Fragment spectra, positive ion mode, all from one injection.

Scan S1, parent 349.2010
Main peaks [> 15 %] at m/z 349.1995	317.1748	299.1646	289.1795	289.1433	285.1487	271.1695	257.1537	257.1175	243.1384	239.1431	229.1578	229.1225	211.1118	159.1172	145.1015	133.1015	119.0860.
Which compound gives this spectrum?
No confident match or formula. Elutes at 591 s.

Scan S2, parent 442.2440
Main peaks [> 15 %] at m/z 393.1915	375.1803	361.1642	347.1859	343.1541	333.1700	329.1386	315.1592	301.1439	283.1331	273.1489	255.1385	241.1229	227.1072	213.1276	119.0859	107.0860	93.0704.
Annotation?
Ion C22H36NO8+, likely [M+NH4]+ of C22H32O8; structure open. Elutes at 592 s.
Peak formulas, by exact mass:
  393.1915 C21H29O7+ (CH7NO lost)
  375.1803 C21H27O6+ (CH9NO2 lost)
  361.1642 C20H25O6+ (C2H11NO2 lost)
  347.1859 C20H27O5+ (C2H9NO3 lost)
  343.1541 C20H23O5+ (C2H13NO3 lost)
  333.1700 C19H25O5+ (C3H11NO3 lost)
  329.1386 C19H21O5+ (C3H15NO3 lost)
  315.1592 C19H23O4+ (C3H13NO4 lost)
  241.1229 C16H17O2+
  227.1072 C15H15O2+
  213.1276 C15H17O+
  119.0859 C9H11+
  107.0860 C8H11+
  93.0704 C7H9+

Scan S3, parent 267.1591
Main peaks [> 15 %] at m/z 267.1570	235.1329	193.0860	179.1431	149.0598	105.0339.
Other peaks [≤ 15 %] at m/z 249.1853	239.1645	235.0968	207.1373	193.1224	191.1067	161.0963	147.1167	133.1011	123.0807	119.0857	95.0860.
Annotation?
The ion is C15H23O4+. Class: Benzene and substituted derivatives. Elutes at 597 s.
Peak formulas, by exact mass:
  267.1570 C15H23O4+ precursor
  239.1645 C14H23O3+ (CO lost)
  235.1329 C14H19O3+ (CH4O lost)
  193.1224 C12H17O2+ (C3H6O2 lost)
  193.0860 C11H13O3+ (C4H10O lost)
  191.1067 C12H15O2+ (C3H8O2 lost)
  179.1431 C12H19O+ (C3H4O3 lost)
  161.0963 C11H13O+ (C4H10O3 lost)
  149.0598 C9H9O2+ (C6H14O2 lost)
  147.1167 C11H15+ (C4H8O4 lost)
  133.1011 C10H13+ (C5H10O4 lost)
  123.0807 C8H11O+ (C7H12O3 lost)
  119.0857 C9H11+ (C6H12O4 lost)
  105.0339 C7H5O+ (C8H18O3 lost)
  95.0860 C7H11+ (C8H12O4 lost)

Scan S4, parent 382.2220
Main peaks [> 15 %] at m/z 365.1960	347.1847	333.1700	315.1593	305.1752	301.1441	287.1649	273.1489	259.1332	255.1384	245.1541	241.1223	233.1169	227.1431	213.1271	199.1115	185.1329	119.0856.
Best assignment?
Ion C20H32NO6+, likely [M+NH4]+ of C20H28O6; structure open. Elutes at 596 s.
Peak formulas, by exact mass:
  365.1960 C20H29O6+ (NH3 lost)
  333.1700 C19H25O5+ (CH7NO lost)
  315.1593 C19H23O4+ (CH9NO2 lost)
  305.1752 C18H25O4+ (C2H7NO2 lost)
  301.1441 C18H21O4+ (C2H11NO2 lost)
  287.1649 C18H23O3+ (C2H9NO3 lost)
  273.1489 C17H21O3+ (C3H11NO3 lost)
  255.1384 C17H19O2+ (C3H13NO4 lost)
  245.1541 C16H21O2+ (C4H11NO4 lost)
  233.1169 C14H17O3+ (C6H15NO3 lost)
  199.1115 C14H15O+ (C6H17NO5 lost)
  185.1329 C14H17+ (C6H15NO6 lost)
  119.0856 C9H11+

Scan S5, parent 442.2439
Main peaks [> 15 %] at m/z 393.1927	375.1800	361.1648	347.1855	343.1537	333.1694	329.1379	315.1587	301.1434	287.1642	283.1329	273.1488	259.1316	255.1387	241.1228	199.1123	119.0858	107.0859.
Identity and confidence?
Ion C22H36NO8+, likely [M+NH4]+ of C22H32O8; structure open. Elutes at 586 s.
Peak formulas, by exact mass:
  393.1927 C21H29O7+ (CH7NO lost)
  375.1800 C21H27O6+ (CH9NO2 lost)
  361.1648 C20H25O6+ (C2H11NO2 lost)
  347.1855 C20H27O5+ (C2H9NO3 lost)
  343.1537 C20H23O5+ (C2H13NO3 lost)
  333.1694 C19H25O5+ (C3H11NO3 lost)
  329.1379 C19H21O5+ (C3H15NO3 lost)
  315.1587 C19H23O4+ (C3H13NO4 lost)
  241.1228 C16H17O2+
  199.1123 C14H15O+
  119.0858 C9H11+
  107.0859 C8H11+

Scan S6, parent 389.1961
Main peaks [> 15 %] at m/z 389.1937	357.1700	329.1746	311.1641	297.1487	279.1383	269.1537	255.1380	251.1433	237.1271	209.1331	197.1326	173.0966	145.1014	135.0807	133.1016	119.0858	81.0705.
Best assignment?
Not annotated. Elutes at 593 s.

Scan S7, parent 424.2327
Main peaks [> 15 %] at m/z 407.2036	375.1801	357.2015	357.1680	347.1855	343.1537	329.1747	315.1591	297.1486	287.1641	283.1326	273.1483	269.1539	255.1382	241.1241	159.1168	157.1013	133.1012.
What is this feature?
Ion C22H34NO7+, likely [M+NH4]+ of C22H30O7; structure open. Elutes at 594 s.
Peak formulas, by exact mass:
  375.1801 C21H27O6+ (CH7NO lost)
  347.1855 C20H27O5+ (C2H7NO2 lost)
  343.1537 C20H23O5+ (C2H11NO2 lost)
  329.1747 C20H25O4+ (C2H9NO3 lost)
  315.1591 C19H23O4+ (C3H11NO3 lost)
  297.1486 C19H21O3+ (C3H13NO4 lost)
  287.1641 C18H23O3+ (C4H11NO4 lost)
  273.1483 C17H21O3+ (C5H13NO4 lost)
  159.1168 C12H15+
  157.1013 C12H13+
  133.1012 C10H13+

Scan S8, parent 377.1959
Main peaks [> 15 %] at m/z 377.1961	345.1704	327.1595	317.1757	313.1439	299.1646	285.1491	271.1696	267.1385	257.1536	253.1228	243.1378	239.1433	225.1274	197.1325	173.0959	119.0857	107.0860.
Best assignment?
The ion is C21H29O6+. Class: Prenol lipids. Elutes at 591 s.
Peak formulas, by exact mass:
  377.1961 C21H29O6+ precursor
  345.1704 C20H25O5+ (CH4O lost)
  327.1595 C20H23O4+ (CH6O2 lost)
  317.1757 C19H25O4+ (C2H4O2 lost)
  313.1439 C19H21O4+ (C2H8O2 lost)
  299.1646 C19H23O3+ (C2H6O3 lost)
  285.1491 C18H21O3+ (C3H8O3 lost)
  271.1696 C18H23O2+ (C3H6O4 lost)
  267.1385 C18H19O2+ (C3H10O4 lost)
  257.1536 C17H21O2+ (C4H8O4 lost)
  243.1378 C16H19O2+ (C5H10O4 lost)
  239.1433 C17H19O+ (C4H10O5 lost)
  225.1274 C16H17O+ (C5H12O5 lost)
  197.1325 C15H17+ (C6H12O6 lost)
  173.0959 C12H13O+
  119.0857 C9H11+
  107.0860 C8H11+

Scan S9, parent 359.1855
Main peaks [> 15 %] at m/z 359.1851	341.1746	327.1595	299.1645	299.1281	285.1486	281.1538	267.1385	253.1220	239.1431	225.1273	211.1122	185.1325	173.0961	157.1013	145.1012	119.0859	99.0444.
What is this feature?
The ion is C21H27O5+. Elutes at 586 s.
Peak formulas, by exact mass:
  359.1851 C21H27O5+ precursor
  341.1746 C21H25O4+ (H2O lost)
  327.1595 C20H23O4+ (CH4O lost)
  299.1645 C19H23O3+ (C2H4O2 lost)
  299.1281 C18H19O4+ (C3H8O lost)
  285.1486 C18H21O3+ (C3H6O2 lost)
  281.1538 C19H21O2+ (C2H6O3 lost)
  267.1385 C18H19O2+ (C3H8O3 lost)
  253.1220 C17H17O2+ (C4H10O3 lost)
  239.1431 C17H19O+ (C4H8O4 lost)
  225.1273 C16H17O+ (C5H10O4 lost)
  211.1122 C15H15O+ (C6H12O4 lost)
  185.1325 C14H17+ (C7H10O5 lost)
  173.0961 C12H13O+ (C9H14O4 lost)
  157.1013 C12H13+
  145.1012 C11H13+
  119.0859 C9H11+
  99.0444 C5H7O2+

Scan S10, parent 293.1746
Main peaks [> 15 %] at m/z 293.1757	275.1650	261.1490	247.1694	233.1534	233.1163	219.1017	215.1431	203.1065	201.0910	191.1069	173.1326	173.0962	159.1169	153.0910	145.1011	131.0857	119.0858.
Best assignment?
The ion is C17H25O4+. Elutes at 590 s.
Peak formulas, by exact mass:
  293.1757 C17H25O4+ precursor
  275.1650 C17H23O3+ (H2O lost)
  261.1490 C16H21O3+ (CH4O lost)
  247.1694 C16H23O2+ (CH2O2 lost)
  233.1534 C15H21O2+ (C2H4O2 lost)
  219.1017 C13H15O3+ (C4H10O lost)
  215.1431 C15H19O+ (C2H6O3 lost)
  203.1065 C13H15O2+ (C4H10O2 lost)
  191.1069 C12H15O2+ (C5H10O2 lost)
  173.1326 C13H17+ (C4H8O4 lost)
  173.0962 C12H13O+ (C5H12O3 lost)
  159.1169 C12H15+ (C5H10O4 lost)
  153.0910 C9H13O2+ (C8H12O2 lost)
  145.1011 C11H13+ (C6H12O4 lost)
  131.0857 C10H11+ (C7H14O4 lost)
  119.0858 C9H11+ (C8H14O4 lost)

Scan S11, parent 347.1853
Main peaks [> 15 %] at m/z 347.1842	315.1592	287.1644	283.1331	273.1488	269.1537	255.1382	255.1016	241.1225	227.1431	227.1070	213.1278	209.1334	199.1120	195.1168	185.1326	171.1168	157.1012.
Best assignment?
The ion is C20H27O5+. May be an in-source fragment. Elutes at 593 s.
Peak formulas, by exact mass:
  347.1842 C20H27O5+ precursor
  315.1592 C19H23O4+ (CH4O lost)
  287.1644 C18H23O3+ (C2H4O2 lost)
  283.1331 C18H19O3+ (C2H8O2 lost)
  273.1488 C17H21O3+ (C3H6O2 lost)
  269.1537 C18H21O2+ (C2H6O3 lost)
  255.1382 C17H19O2+ (C3H8O3 lost)
  241.1225 C16H17O2+ (C4H10O3 lost)
  227.1431 C16H19O+ (C4H8O4 lost)
  227.1070 C15H15O2+ (C5H12O3 lost)
  213.1278 C15H17O+ (C5H10O4 lost)
  209.1334 C16H17+ (C4H10O5 lost)
  199.1120 C14H15O+ (C6H12O4 lost)
  195.1168 C15H15+ (C5H12O5 lost)
  185.1326 C14H17+ (C6H10O5 lost)
  171.1168 C13H15+ (C7H12O5 lost)
  157.1012 C12H13+ (C8H14O5 lost)

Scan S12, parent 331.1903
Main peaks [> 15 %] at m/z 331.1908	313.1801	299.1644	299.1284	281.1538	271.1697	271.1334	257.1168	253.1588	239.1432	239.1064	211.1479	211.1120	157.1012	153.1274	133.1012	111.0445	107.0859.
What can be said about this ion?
The ion is C20H27O4+. Elutes at 587 s.
Peak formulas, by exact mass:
  331.1908 C20H27O4+ precursor
  313.1801 C20H25O3+ (H2O lost)
  299.1644 C19H23O3+ (CH4O lost)
  281.1538 C19H21O2+ (CH6O2 lost)
  271.1697 C18H23O2+ (C2H4O2 lost)
  271.1334 C17H19O3+ (C3H8O lost)
  253.1588 C18H21O+ (C2H6O3 lost)
  239.1432 C17H19O+ (C3H8O3 lost)
  211.1479 C16H19+ (C4H8O4 lost)
  211.1120 C15H15O+ (C5H12O3 lost)
  157.1012 C12H13+ (C8H14O4 lost)
  153.1274 C10H17O+ (C10H10O3 lost)
  133.1012 C10H13+ (C10H14O4 lost)
  111.0445 C6H7O2+
  107.0859 C8H11+

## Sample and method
Source given for the study: environmental samples
Instrument: Q Exactive
Preparation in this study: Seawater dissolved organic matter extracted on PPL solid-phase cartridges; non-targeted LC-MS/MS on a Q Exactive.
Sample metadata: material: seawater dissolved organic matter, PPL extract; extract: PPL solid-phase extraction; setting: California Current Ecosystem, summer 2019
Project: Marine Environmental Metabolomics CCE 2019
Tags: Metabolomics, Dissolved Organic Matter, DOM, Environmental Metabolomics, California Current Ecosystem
